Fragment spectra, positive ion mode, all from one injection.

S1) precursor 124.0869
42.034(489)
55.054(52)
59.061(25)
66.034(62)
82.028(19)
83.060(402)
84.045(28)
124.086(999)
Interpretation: Composition C6H10N3+; not identified further. (p = 0.98). It comes off at 21.6 min.
Peak assignments: m/z 42.034 C2H4N+ loss of C4H6N2; m/z 55.054 C4H7+ loss of C2H3N3; m/z 59.061 C2H7N2+ loss of C4H3N; m/z 66.034 C4H4N+ loss of C2H6N2; m/z 83.060 C4H7N2+ loss of C2H3N; m/z 124.086 precursor

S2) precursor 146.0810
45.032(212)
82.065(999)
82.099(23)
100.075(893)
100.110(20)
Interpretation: C6H12NO3+; most likely C6H11NO3 as [M+H]+. No structure assigned. Class: Carboxylic acids and derivatives. (p = 0.98). It comes off at 21.6 min.
Peak assignments: m/z 82.065 C5H8N+ loss of CH2O2 + H2O; m/z 100.075 C5H10NO+ loss of CH2O2

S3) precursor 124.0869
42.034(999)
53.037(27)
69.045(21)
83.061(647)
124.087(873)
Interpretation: Composition C6H10N3+; not identified further. (p = 1.00). It comes off at 21.6 min.
Peak assignments: m/z 42.034 C2H4N+ loss of C4H6N2; m/z 83.061 C4H7N2+ loss of C2H3N; m/z 124.087 precursor

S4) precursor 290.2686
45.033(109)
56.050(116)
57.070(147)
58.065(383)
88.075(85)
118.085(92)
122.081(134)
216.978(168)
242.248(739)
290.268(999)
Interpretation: Composition C16H36NO3+; not identified further. Class: Organonitrogen compounds. (p = 1.00). It comes off at 21.9 min.
Ranked candidates for C16H35NO3 [M+H]+: N,N-bis(2-hydroxyethyl)dodecan-1-amine oxide, CCCCCCCCCCCC[N+]([O-])(CCO)CCO: 0.51; something else: 0.49
Peak assignments: m/z 45.033 C2H5O+; m/z 56.050 C3H6N+; m/z 57.070 C4H9+; m/z 58.065 C3H8N+; m/z 88.075 C4H10NO+; m/z 118.085 C5H12NO2+; m/z 122.081 C4H12NO3+; m/z 242.248 C15H32NO+ loss of CH4O2; m/z 290.268 precursor

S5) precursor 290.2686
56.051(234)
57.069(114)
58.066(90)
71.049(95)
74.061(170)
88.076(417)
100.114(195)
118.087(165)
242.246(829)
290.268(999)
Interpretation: Composition C16H36NO3+; not identified further. Class: Organonitrogen compounds. (p = 0.99). It comes off at 21.9 min.
Ranked candidates for C16H35NO3 [M+H]+: N,N-bis(2-hydroxyethyl)dodecan-1-amine oxide, CCCCCCCCCCCC[N+]([O-])(CCO)CCO: 0.52; something else: 0.48
Peak assignments: m/z 57.069 C4H9+; m/z 58.066 C3H8N+; m/z 71.049 C4H7O+; m/z 74.061 C3H8NO+; m/z 88.076 C4H10NO+; m/z 118.087 C5H12NO2+; m/z 242.246 C15H32NO+ loss of CH4O2; m/z 290.268 precursor

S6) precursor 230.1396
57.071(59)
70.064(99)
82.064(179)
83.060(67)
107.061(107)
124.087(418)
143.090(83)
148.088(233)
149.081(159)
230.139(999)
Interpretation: Composition C12H16N5+; not identified further. Class: Diazines. (p = 0.94). It comes off at 21.9 min.
Peak assignments: m/z 57.071 C4H9+; m/z 70.064 C4H8N+; m/z 82.064 C5H8N+; m/z 83.060 C4H7N2+; m/z 124.087 C6H10N3+; m/z 149.081 C7H9N4+ loss of C5H7N; m/z 230.139 precursor

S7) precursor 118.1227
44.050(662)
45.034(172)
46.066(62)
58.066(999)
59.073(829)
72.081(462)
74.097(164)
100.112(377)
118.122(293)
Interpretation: Formula C6H15NO, ion [M+H]+. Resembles N,N-Diethylethanolamine (CCN(CC)CCO) but not peak for peak; possibly an isomer. (Organic nitrogen compounds > Organonitrogen compounds). It comes off at 21.9 min.
Peak assignments: m/z 44.050 C2H6N+ loss of C4H10O; m/z 45.034 C2H5O+ loss of C4H11N; m/z 46.066 C2H8N+ loss of C4H8O; m/z 58.066 C3H8N+ loss of C3H8O; m/z 72.081 C4H10N+ loss of C2H6O; m/z 74.097 C4H12N+ loss of C2H4O; m/z 100.112 C6H14N+ loss of H2O; m/z 118.122 precursor

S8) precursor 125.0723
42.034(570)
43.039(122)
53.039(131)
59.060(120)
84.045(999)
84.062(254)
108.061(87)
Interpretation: Composition C6H9N2O+; not identified further. (p = 0.91). It comes off at 22.0 min.
Peak assignments: m/z 42.034 C2H4N+ loss of C4H5NO; m/z 53.039 C4H5+ loss of C2H4N2O; m/z 59.060 C2H7N2+ loss of C4H2O; m/z 84.045 C4H6NO+ loss of C2H3N

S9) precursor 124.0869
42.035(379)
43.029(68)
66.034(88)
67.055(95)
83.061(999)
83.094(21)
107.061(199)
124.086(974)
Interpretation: Composition C6H10N3+; not identified further. (p = 1.00). It comes off at 22.1 min.
Peak assignments: m/z 42.035 C2H4N+ loss of C4H6N2; m/z 66.034 C4H4N+ loss of C2H6N2; m/z 83.061 C4H7N2+ loss of C2H3N; m/z 124.086 precursor

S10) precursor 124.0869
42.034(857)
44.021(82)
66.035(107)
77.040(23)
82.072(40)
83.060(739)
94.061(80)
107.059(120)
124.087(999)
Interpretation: Composition C6H10N3+; not identified further. (p = 0.98). It comes off at 22.1 min.
Peak assignments: m/z 42.034 C2H4N+ loss of C4H6N2; m/z 83.060 C4H7N2+ loss of C2H3N; m/z 124.087 precursor

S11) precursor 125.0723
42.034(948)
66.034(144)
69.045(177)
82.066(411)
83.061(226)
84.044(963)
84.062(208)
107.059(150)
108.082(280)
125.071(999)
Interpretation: Composition C6H9N2O+; not identified further. (p = 0.92). It comes off at 22.2 min.
Peak assignments: m/z 42.034 C2H4N+ loss of C4H5NO; m/z 66.034 C4H4N+ loss of C2H5NO; m/z 69.045 C3H5N2+ loss of C3H4O; m/z 82.066 C5H8N+ loss of HNCO; m/z 84.044 C4H6NO+ loss of C2H3N; m/z 125.071 precursor

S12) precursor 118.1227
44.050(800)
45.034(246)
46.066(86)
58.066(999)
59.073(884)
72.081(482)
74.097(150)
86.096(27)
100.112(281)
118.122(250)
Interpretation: Formula C6H15NO, ion [M+H]+. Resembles N,N-Diethylethanolamine (CCN(CC)CCO) but not peak for peak; possibly an isomer. Compound class: Organonitrogen compounds. It comes off at 22.5 min.
Peak assignments: m/z 44.050 C2H6N+ loss of C4H10O; m/z 45.034 C2H5O+ loss of C4H11N; m/z 46.066 C2H8N+ loss of C4H8O; m/z 58.066 C3H8N+ loss of C3H8O; m/z 72.081 C4H10N+ loss of C2H6O; m/z 74.097 C4H12N+ loss of C2H4O; m/z 100.112 C6H14N+ loss of H2O; m/z 118.122 precursor

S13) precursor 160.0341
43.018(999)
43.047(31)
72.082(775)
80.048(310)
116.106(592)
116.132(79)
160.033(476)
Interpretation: Unassigned. It comes off at 22.5 min.

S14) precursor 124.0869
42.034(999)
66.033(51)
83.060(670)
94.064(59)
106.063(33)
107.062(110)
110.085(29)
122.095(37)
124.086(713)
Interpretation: Composition C6H10N3+; not identified further. (p = 1.00). It comes off at 22.7 min.
Peak assignments: m/z 42.034 C2H4N+ loss of C4H6N2; m/z 66.033 C4H4N+ loss of C2H6N2; m/z 83.060 C4H7N2+ loss of C2H3N; m/z 124.086 precursor

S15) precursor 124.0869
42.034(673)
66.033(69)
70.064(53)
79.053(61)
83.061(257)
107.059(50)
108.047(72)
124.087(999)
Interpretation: Composition C6H10N3+; not identified further. (p = 0.98). It comes off at 22.7 min.
Peak assignments: m/z 42.034 C2H4N+ loss of C4H6N2; m/z 66.033 C4H4N+ loss of C2H6N2; m/z 83.061 C4H7N2+ loss of C2H3N; m/z 107.059 C6H7N2+ loss of NH3; m/z 124.087 precursor

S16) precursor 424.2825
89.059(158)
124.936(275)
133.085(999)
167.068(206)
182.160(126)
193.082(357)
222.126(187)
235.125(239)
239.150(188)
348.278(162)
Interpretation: Unassigned. It comes off at 23.1 min.

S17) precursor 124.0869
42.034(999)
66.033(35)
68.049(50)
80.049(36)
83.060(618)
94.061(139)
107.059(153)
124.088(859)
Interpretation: Composition C6H10N3+; not identified further. (p = 1.00). It comes off at 23.2 min.
Peak assignments: m/z 42.034 C2H4N+ loss of C4H6N2; m/z 68.049 C4H6N+ loss of C2H4N2; m/z 83.060 C4H7N2+ loss of C2H3N; m/z 107.059 C6H7N2+ loss of NH3; m/z 124.088 precursor

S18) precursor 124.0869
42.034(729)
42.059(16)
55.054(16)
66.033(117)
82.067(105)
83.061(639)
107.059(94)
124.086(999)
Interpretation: Composition C6H10N3+; not identified further. (p = 1.00). It comes off at 23.2 min.
Peak assignments: m/z 42.034 C2H4N+ loss of C4H6N2; m/z 66.033 C4H4N+ loss of C2H6N2; m/z 83.061 C4H7N2+ loss of C2H3N; m/z 107.059 C6H7N2+ loss of NH3; m/z 124.086 precursor

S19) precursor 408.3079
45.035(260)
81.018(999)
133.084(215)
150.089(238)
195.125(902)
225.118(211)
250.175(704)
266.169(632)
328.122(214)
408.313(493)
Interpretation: No confident match or formula. It comes off at 23.3 min.

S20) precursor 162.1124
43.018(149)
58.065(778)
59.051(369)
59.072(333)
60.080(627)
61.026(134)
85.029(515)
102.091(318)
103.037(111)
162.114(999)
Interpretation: [M]+ of Carnitine (C7H16NO3); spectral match. C[N+](C)(C)CC(O)CC(=O)O. Class: Organic nitrogen compounds / Organonitrogen compounds. It comes off at 23.5 min.
Peak assignments: m/z 43.018 C2H3O+; m/z 58.065 C3H8N+ dimethyliminium; m/z 60.080 C3H10N+ protonated trimethylamine; m/z 85.029 C4H5O2+ acylcarnitine marker; m/z 102.091 C5H12NO+ loss of C2H4O2

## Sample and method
Organism or sample type: Homo sapiens
MS platform: 6545 Q-TOF LC/MS
Dose: 2 uL injection
Study: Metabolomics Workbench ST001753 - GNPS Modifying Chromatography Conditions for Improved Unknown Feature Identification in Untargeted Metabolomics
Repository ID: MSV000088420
